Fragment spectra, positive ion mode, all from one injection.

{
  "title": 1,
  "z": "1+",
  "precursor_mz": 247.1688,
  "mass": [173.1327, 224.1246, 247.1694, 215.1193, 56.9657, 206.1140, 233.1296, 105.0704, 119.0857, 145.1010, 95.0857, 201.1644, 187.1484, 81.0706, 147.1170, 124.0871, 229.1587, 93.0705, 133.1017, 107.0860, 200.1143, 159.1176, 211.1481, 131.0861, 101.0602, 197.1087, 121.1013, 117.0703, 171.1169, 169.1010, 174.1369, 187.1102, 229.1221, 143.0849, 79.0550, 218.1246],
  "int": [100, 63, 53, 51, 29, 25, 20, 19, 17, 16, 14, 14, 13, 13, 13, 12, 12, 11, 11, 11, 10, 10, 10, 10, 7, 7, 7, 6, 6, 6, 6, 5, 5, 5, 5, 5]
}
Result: The ion is C16H23O2+. Observed at 4.6 min.
Annotated peaks: 79.0550 C6H7+; 81.0706 C6H9+; 93.0705 C7H9+; 95.0857 C7H11+; 101.0602 C5H9O2+; 105.0704 C8H9+; 107.0860 C8H11+; 117.0703 C9H9+; 119.0857 C9H11+; 121.1013 C9H13+; 131.0861 C10H11+; 133.1017 C10H13+; 143.0849 C11H11+; 145.1010 C11H13+; 147.1170 C11H15+; 159.1176 C12H15+; 169.1010 C13H13+; 171.1169 C13H15+; 173.1327 C13H17+; 187.1484 C14H19+; 201.1644 C15H21+; 211.1481 C16H19+; 229.1587 C16H21O+; 247.1694 C16H23O2+ (precursor)

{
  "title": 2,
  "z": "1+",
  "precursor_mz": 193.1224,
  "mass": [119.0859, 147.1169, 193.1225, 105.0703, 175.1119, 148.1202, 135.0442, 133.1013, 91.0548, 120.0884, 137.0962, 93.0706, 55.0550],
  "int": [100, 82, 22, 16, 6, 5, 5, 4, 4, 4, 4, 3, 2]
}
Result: Ion C12H17O2+, likely [M+H]+ of C12H16O2; structure open. Observed at 4.6 min.
Annotated peaks: 91.0548 C7H7+; 105.0703 C8H9+; 119.0859 C9H11+; 133.1013 C10H13+; 135.0442 C8H7O2+; 147.1169 C11H15+; 175.1119 C12H15O+; 193.1225 C12H17O2+ (precursor)

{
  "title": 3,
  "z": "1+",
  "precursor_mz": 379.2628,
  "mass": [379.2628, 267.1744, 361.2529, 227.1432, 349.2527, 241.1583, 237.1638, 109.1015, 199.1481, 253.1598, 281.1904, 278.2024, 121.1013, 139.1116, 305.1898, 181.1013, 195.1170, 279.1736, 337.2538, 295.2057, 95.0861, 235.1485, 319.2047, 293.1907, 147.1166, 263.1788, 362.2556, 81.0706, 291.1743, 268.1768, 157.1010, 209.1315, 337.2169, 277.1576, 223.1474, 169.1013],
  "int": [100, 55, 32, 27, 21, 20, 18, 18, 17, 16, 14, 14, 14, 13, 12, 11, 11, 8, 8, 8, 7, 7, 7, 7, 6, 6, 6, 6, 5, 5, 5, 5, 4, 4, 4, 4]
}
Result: Precursor ion composition C26H35O2+; no structure assigned. Observed at 4.6 min.
Annotated peaks: 81.0706 C6H9+; 95.0861 C7H11+; 109.1015 C8H13+; 121.1013 C9H13+; 139.1116 C9H15O+; 147.1166 C11H15+; 157.1010 C12H13+; 169.1013 C13H13+; 181.1013 C14H13+; 195.1170 C15H15+; 199.1481 C15H19+; 227.1432 C16H19O+; 235.1485 C18H19+; 237.1638 C18H21+; 241.1583 C17H21O+; 253.1598 C18H21O+; 267.1744 C19H23O+; 281.1904 C20H25O+; 291.1743 C21H23O+; 293.1907 C21H25O+; 295.2057 C21H27O+; 305.1898 C22H25O+; 337.2169 C23H29O2+; 337.2538 C24H33O+; 349.2527 C25H33O+; 361.2529 C26H33O+; 379.2628 C26H35O2+ (precursor)

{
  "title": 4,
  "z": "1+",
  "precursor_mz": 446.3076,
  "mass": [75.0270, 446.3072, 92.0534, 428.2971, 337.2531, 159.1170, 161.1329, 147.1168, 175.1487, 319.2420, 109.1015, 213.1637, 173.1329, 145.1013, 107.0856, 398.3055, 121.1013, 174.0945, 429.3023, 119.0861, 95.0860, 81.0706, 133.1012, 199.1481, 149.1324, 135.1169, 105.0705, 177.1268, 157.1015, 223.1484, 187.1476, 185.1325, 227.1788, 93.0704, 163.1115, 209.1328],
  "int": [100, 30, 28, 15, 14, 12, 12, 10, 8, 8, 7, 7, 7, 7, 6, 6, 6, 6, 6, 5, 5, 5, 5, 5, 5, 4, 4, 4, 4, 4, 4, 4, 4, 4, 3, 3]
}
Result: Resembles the [M+H-2H2O]+ spectrum of Met-bMCA (CSCCC(NC(=O)CCC(C)C1CCC2C3C(O)C(O)C4CC(O)CCC4(C)C3CCC12C)C(=O)O, m/z 504.3142); the precursor differs by -C2H2O2. That gives C27H44NO2S+. Treat the relationship as a lead only. Observed at 4.7 min.
Annotated peaks: 75.0270 C3H7S+; 81.0706 C6H9+; 92.0534 C3H10NS+; 95.0860 C7H11+; 105.0705 C8H9+; 107.0856 C8H11+; 119.0861 C9H11+; 121.1013 C9H13+; 133.1012 C10H13+; 135.1169 C10H15+; 145.1013 C11H13+; 147.1168 C11H15+; 157.1015 C12H13+; 159.1170 C12H15+; 161.1329 C12H17+; 163.1115 C11H15O+; 173.1329 C13H17+; 174.0945 C8H16NOS+; 175.1487 C13H19+; 177.1268 C12H17O+; 185.1325 C14H17+; 199.1481 C15H19+; 209.1328 C16H17+; 213.1637 C16H21+; 223.1484 C17H19+; 319.2420 C24H31+; 337.2531 C24H33O+; 398.3055 C26H40NO2+; 446.3072 C27H44NO2S+ (precursor)

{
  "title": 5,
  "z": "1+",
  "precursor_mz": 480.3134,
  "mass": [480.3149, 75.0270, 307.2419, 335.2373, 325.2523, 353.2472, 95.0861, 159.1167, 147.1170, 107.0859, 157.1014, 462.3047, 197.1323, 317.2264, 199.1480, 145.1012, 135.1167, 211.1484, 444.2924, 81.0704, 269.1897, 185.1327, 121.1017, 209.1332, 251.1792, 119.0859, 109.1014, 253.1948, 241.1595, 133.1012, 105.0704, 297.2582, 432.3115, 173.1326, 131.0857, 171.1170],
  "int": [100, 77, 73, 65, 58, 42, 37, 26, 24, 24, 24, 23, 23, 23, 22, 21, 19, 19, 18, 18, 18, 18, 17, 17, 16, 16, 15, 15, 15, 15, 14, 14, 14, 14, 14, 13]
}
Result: Ion C27H46NO4S+, likely [M+H]+ of C27H45NO4S; structure open. Class: Steroids and steroid derivatives. Observed at 4.7 min.
Annotated peaks: 75.0270 C3H7S+; 81.0704 C6H9+; 95.0861 C7H11+; 105.0704 C8H9+; 107.0859 C8H11+; 109.1014 C8H13+; 119.0859 C9H11+; 121.1017 C9H13+; 131.0857 C10H11+; 133.1012 C10H13+; 135.1167 C10H15+; 145.1012 C11H13+; 147.1170 C11H15+; 157.1014 C12H13+; 159.1167 C12H15+; 171.1170 C13H15+; 173.1326 C13H17+; 185.1327 C14H17+; 197.1323 C15H17+; 199.1480 C15H19+; 209.1332 C16H17+; 211.1484 C16H19+; 241.1595 C17H21O+; 251.1792 C19H23+; 253.1948 C19H25+; 269.1897 C19H25O+; 297.2582 C22H33+; 317.2264 C24H29+; 325.2523 C23H33O+; 335.2373 C24H31O+; 353.2472 C24H33O2+; 432.3115 C26H42NO4+; 462.3047 C27H44NO3S+; 480.3149 C27H46NO4S+ (precursor)
Structure candidates for C27H45NO4S [M+H]+, most likely first: 11% CSCCNC(=O)C=CC(C)C1CCC2C3C(O)C(O)C4CC(O)CCC4(C)C3CCC12C (in silico); 4% CSCCNC(=O)CC=C(C)C1CCC2C3C(O)CC4CC(O)CCC4(C)C3CC(O)C12C (in silico); 85% other

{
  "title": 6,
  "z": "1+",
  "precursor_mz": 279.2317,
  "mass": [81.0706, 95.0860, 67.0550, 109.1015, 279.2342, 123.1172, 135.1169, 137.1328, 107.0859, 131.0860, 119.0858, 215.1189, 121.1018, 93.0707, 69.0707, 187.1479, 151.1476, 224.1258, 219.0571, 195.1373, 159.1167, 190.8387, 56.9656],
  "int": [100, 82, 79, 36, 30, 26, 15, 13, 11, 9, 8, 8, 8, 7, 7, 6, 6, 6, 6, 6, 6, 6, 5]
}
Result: The ion is C18H31O2+. Observed at 4.7 min.
Annotated peaks: 67.0550 C5H7+; 69.0707 C5H9+; 81.0706 C6H9+; 93.0707 C7H9+; 95.0860 C7H11+; 107.0859 C8H11+; 109.1015 C8H13+; 119.0858 C9H11+; 121.1018 C9H13+; 123.1172 C9H15+; 131.0860 C10H11+; 135.1169 C10H15+; 137.1328 C10H17+; 151.1476 C11H19+; 279.2342 C18H31O2+ (precursor)

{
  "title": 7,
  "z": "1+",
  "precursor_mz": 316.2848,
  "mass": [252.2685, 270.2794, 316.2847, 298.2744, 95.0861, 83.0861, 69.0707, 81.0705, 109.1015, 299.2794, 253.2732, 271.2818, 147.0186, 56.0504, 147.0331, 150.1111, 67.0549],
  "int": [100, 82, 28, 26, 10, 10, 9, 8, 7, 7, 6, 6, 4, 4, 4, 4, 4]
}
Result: Ion C18H38NO3+, likely [M+H]+ of C18H37NO3; structure open. Observed at 4.8 min.
Annotated peaks: 69.0707 C5H9+; 81.0705 C6H9+; 83.0861 C6H11+; 95.0861 C7H11+; 109.1015 C8H13+; 252.2685 C17H34N+; 270.2794 C17H36NO+; 298.2744 C18H36NO2+; 316.2847 C18H38NO3+ (precursor)
Structure candidates for C18H37NO3 [M+H]+, most likely first: 30% 2-amino-3-hydroxyoctadecanoic acid, CCCCCCCCCCCCCCCC(O)C(N)C(=O)O; 11% 2-amino-18-hydroxyoctadecanoic acid, NC(CCCCCCCCCCCCCCCCO)C(=O)O; 6% 2-amino-12-hydroxyoctadecanoic acid, CCCCCCC(O)CCCCCCCCCC(N)C(=O)O; 53% other

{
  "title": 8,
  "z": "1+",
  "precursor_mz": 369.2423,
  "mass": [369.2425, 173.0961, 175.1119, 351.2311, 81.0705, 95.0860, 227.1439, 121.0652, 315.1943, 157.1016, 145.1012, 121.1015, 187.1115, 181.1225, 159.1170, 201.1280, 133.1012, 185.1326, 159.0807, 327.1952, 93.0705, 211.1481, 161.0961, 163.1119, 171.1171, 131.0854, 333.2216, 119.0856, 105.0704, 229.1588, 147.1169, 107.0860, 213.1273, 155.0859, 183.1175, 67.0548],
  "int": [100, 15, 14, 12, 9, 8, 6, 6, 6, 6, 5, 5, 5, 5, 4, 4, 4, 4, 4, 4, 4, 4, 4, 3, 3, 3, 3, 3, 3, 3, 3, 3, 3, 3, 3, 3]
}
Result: The ion is C24H33O3+. Class: Steroids and steroid derivatives. Observed at 4.8 min.
Annotated peaks: 67.0548 C5H7+; 81.0705 C6H9+; 93.0705 C7H9+; 95.0860 C7H11+; 105.0704 C8H9+; 107.0860 C8H11+; 119.0856 C9H11+; 121.0652 C8H9O+; 121.1015 C9H13+; 131.0854 C10H11+; 133.1012 C10H13+; 145.1012 C11H13+; 147.1169 C11H15+; 155.0859 C12H11+; 157.1016 C12H13+; 159.0807 C11H11O+; 159.1170 C12H15+; 161.0961 C11H13O+; 163.1119 C11H15O+; 171.1171 C13H15+; 173.0961 C12H13O+; 175.1119 C12H15O+; 181.1225 C11H17O2+; 183.1175 C14H15+; 185.1326 C14H17+; 187.1115 C13H15O+; 201.1280 C14H17O+; 211.1481 C16H19+; 213.1273 C15H17O+; 227.1439 C16H19O+; 229.1588 C16H21O+; 333.2216 C24H29O+; 369.2425 C24H33O3+ (precursor)

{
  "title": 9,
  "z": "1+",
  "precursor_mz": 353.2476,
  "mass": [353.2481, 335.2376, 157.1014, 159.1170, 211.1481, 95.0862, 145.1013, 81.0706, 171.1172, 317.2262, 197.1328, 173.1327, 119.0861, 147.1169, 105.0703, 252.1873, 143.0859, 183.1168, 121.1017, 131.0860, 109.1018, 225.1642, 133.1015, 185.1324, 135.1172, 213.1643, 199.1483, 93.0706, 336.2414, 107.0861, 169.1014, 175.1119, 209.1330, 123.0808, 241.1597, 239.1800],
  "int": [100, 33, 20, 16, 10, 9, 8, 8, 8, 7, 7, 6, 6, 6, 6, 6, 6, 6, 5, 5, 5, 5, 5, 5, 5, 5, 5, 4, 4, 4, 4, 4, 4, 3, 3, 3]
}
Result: The ion is C24H33O2+. Observed at 4.9 min.
Annotated peaks: 81.0706 C6H9+; 93.0706 C7H9+; 95.0862 C7H11+; 105.0703 C8H9+; 107.0861 C8H11+; 109.1018 C8H13+; 119.0861 C9H11+; 121.1017 C9H13+; 123.0808 C8H11O+; 131.0860 C10H11+; 133.1015 C10H13+; 135.1172 C10H15+; 143.0859 C11H11+; 145.1013 C11H13+; 147.1169 C11H15+; 157.1014 C12H13+; 159.1170 C12H15+; 169.1014 C13H13+; 171.1172 C13H15+; 173.1327 C13H17+; 175.1119 C12H15O+; 183.1168 C14H15+; 185.1324 C14H17+; 197.1328 C15H17+; 199.1483 C15H19+; 209.1330 C16H17+; 211.1481 C16H19+; 213.1643 C16H21+; 225.1642 C17H21+; 239.1800 C18H23+; 241.1597 C17H21O+; 252.1873 C19H24+•; 317.2262 C24H29+; 335.2376 C24H31O+; 353.2481 C24H33O2+ (precursor)

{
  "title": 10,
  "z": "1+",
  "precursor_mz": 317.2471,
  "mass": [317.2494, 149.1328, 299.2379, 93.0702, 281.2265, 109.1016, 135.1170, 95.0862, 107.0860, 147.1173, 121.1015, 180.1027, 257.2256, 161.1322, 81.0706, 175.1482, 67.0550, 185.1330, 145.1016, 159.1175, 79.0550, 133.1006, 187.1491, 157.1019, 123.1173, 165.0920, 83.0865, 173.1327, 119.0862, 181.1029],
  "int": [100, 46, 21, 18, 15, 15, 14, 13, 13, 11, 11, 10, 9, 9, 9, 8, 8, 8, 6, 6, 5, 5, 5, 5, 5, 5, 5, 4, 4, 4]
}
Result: The ion is C21H33O2+. Class: Steroids and steroid derivatives. Observed at 4.9 min.
Annotated peaks: 67.0550 C5H7+; 79.0550 C6H7+; 81.0706 C6H9+; 83.0865 C6H11+; 93.0702 C7H9+; 95.0862 C7H11+; 107.0860 C8H11+; 109.1016 C8H13+; 119.0862 C9H11+; 121.1015 C9H13+; 123.1173 C9H15+; 133.1006 C10H13+; 135.1170 C10H15+; 145.1016 C11H13+; 147.1173 C11H15+; 149.1328 C11H17+; 157.1019 C12H13+; 159.1175 C12H15+; 161.1322 C12H17+; 165.0920 C10H13O2+; 173.1327 C13H17+; 175.1482 C13H19+; 185.1330 C14H17+; 187.1491 C14H19+; 281.2265 C21H29+; 299.2379 C21H31O+; 317.2494 C21H33O2+ (precursor)
Structure candidates for C21H32O2 [M+H]+, most likely first: 23% CC(=O)C1=CCC2C3CCC4CC(O)CCC4(C)C3CCC12C; 3% CC(=O)C1CC(=O)C2C3CCC4CCCCC4(C)C3CCC12C; 74% other

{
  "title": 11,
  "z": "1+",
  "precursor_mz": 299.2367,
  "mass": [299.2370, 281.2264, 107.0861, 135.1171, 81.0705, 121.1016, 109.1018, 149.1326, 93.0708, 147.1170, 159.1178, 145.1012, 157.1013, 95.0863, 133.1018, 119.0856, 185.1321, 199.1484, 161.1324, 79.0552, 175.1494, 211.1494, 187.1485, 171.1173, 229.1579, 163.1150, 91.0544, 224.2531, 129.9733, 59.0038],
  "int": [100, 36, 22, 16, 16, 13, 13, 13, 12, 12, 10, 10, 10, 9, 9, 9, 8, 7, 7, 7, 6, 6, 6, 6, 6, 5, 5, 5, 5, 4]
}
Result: The ion is C21H31O+. Class: Steroids and steroid derivatives. Observed at 4.9 min.
Annotated peaks: 79.0552 C6H7+; 81.0705 C6H9+; 91.0544 C7H7+; 93.0708 C7H9+; 95.0863 C7H11+; 107.0861 C8H11+; 109.1018 C8H13+; 119.0856 C9H11+; 121.1016 C9H13+; 133.1018 C10H13+; 135.1171 C10H15+; 145.1012 C11H13+; 147.1170 C11H15+; 149.1326 C11H17+; 157.1013 C12H13+; 159.1178 C12H15+; 161.1324 C12H17+; 171.1173 C13H15+; 175.1494 C13H19+; 185.1321 C14H17+; 187.1485 C14H19+; 199.1484 C15H19+; 211.1494 C16H19+; 281.2264 C21H29+; 299.2370 C21H31O+ (precursor)

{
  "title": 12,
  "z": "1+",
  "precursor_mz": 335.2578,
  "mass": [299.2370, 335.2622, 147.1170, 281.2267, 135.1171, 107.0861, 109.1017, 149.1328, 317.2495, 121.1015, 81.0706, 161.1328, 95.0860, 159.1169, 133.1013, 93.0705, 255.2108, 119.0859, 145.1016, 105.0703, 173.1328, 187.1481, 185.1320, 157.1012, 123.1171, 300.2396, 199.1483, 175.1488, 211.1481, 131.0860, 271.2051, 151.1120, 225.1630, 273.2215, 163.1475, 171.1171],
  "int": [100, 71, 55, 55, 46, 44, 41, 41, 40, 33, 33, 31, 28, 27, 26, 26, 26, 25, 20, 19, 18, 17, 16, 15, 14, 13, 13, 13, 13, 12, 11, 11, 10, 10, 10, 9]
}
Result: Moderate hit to 11-Keto-pregnanediol, CC(O)C1CCC2C3CCC4CC(O)CCC4(C)C3C(=O)CC12C; C21H34O3 as [M+H]+. The formula is firmer than the structure. Observed at 4.9 min.
Annotated peaks: 95.0860 C7H11+; 105.0703 C8H9+; 107.0861 C8H11+; 109.1017 C8H13+; 119.0859 C9H11+; 121.1015 C9H13+; 123.1171 C9H15+; 131.0860 C10H11+; 133.1013 C10H13+; 135.1171 C10H15+; 145.1016 C11H13+; 147.1170 C11H15+; 149.1328 C11H17+; 157.1012 C12H13+; 159.1169 C12H15+; 161.1328 C12H17+; 171.1171 C13H15+; 173.1328 C13H17+; 175.1488 C13H19+; 187.1481 C14H19+; 255.2108 C19H27+; 281.2267 C21H29+; 299.2370 C21H31O+; 335.2622 C21H35O3+ (precursor)

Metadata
Organism: Rattus norvegicus
MS platform: Q Exactive
Study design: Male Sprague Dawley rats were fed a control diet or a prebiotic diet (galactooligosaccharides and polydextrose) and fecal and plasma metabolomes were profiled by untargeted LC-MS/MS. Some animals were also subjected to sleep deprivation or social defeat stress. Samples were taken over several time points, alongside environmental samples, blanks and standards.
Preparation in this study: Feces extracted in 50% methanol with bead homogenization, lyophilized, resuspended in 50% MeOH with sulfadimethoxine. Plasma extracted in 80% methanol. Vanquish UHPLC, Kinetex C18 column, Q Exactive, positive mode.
Strain: Sprague Dawley
Time: time point 4
Latitude and longitude as deposited: 42.06 N, 87.67 W
Extract: methanol-water methanol-water (1:1)
Treatment: prebiotic diet (GOS and polydextrose)
Method: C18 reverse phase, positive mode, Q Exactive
Sleep: ad libitum
Material: feces
Title: ONR Primary - Stool and Plasma
